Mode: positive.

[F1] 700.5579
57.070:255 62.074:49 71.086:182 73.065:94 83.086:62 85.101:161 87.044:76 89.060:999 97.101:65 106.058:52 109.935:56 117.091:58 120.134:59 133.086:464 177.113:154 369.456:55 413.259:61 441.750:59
C36H78NO11+; most likely C36H74O11 as [M+NH4]+. No structure assigned. Class: Organooxygen compounds. Estimated probability 0.97. RT 714 s.
Annotated peaks: 57.070 C4H9+; 71.086 C5H11+; 73.065 C4H9O+; 83.086 C6H11+; 85.101 C6H13+; 87.044 C4H7O2+; 89.060 C4H9O2+; 97.101 C7H13+; 117.091 C6H13O2+; 133.086 C6H13O3+; 177.113 C8H17O4+
Structure candidates for C36H74O11 [M+NH4]+, most likely first: CCCCCCCCCCCCCCCCOCCOCCOCCOCCOCCOCCOCCOCCOCCOCCO (0.51); something else (0.49)

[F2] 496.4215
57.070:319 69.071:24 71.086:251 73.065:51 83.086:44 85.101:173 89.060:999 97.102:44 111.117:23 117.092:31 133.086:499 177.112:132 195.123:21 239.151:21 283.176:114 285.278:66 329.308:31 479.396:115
C26H58NO7+; most likely C26H54O7 as [M+NH4]+. No structure assigned. Class: Organooxygen compounds. Estimated probability 0.98. RT 718 s.
Annotated peaks: 57.070 C4H9+; 71.086 C5H11+; 73.065 C4H9O+; 83.086 C6H11+; 85.101 C6H13+; 97.102 C7H13+; 283.176 C12H27O7+; 479.396 C26H55O7+
Structure candidates for C26H54O7 [M+NH4]+, most likely first: 3,6,9,12,15,18-Hexaoxadotriacontan-1-ol, CCCCCCCCCCCCCCOCCOCCOCCOCCOCCOCCO (0.57); something else (0.43)

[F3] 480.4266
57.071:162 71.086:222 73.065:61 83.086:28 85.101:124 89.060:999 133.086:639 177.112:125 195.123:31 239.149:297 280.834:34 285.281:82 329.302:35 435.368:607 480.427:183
C26H58NO6+; most likely C26H54O6 as [M+NH4]+. No structure assigned. Class: Organooxygen compounds. Estimated probability 0.94. RT 718 s.
Annotated peaks: 57.071 C4H9+; 71.086 C5H11+; 73.065 C4H9O+; 85.101 C6H13+; 239.149 C10H23O6+; 435.368 C24H51O6+; 480.427 C26H58NO6+ (precursor)
Structure candidates for C26H54O6 [M+NH4]+, most likely first: 2-[2-[2-[2-(2-hexadecoxyethoxy)ethoxy]ethoxy]ethoxy]ethanol, CCCCCCCCCCCCCCCCOCCOCCOCCOCCOCCO (0.48); something else (0.52)

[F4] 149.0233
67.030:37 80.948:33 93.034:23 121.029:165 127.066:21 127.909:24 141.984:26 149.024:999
The ion is C8H5O3+. Possibly formed in the source. Estimated probability 0.96. RT 750 s.
Annotated peaks: 93.034 C6H5O+; 121.029 C7H5O2+; 149.024 C8H5O3+ (precursor)

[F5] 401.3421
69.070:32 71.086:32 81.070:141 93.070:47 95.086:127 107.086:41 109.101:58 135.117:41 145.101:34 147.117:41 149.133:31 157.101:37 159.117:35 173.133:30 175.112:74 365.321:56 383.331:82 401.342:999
The ion is C27H45O2+. Class: Steroids and steroid derivatives. Estimated probability 1.00. RT 759 s.
Annotated peaks: 69.070 C5H9+; 71.086 C5H11+; 81.070 C6H9+; 93.070 C7H9+; 95.086 C7H11+; 107.086 C8H11+; 109.101 C8H13+; 135.117 C10H15+; 145.101 C11H13+; 147.117 C11H15+; 149.133 C11H17+; 157.101 C12H13+; 159.117 C12H15+; 173.133 C13H17+; 175.112 C12H15O+; 365.321 C27H41+; 383.331 C27H43O+; 401.342 C27H45O2+ (precursor)

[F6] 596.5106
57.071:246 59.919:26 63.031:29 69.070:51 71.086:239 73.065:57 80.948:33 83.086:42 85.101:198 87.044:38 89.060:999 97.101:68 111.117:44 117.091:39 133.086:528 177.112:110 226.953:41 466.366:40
C32H70NO8+; most likely C32H66O8 as [M+NH4]+. No structure assigned. Class: Organooxygen compounds. Estimated probability 0.97. RT 779 s.
Annotated peaks: 57.071 C4H9+; 69.070 C5H9+; 71.086 C5H11+; 73.065 C4H9O+; 83.086 C6H11+; 85.101 C6H13+; 97.101 C7H13+; 111.117 C8H15+
Structure candidates for C32H66O8 [M+NH4]+, most likely first: CCCCCCCCCCCCCCCCCCOCCOCCOCCOCCOCCOCCOCCO (0.51); something else (0.49)

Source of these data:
Organism or sample type: Mus musculus
Mass spectrometer: Q Exactive
Preparation in this study: Pull-down with NQO1 and mouse liver extracts; non-targeted LC-MS/MS on Q Exactive.
Sample: material: liver extract
Project: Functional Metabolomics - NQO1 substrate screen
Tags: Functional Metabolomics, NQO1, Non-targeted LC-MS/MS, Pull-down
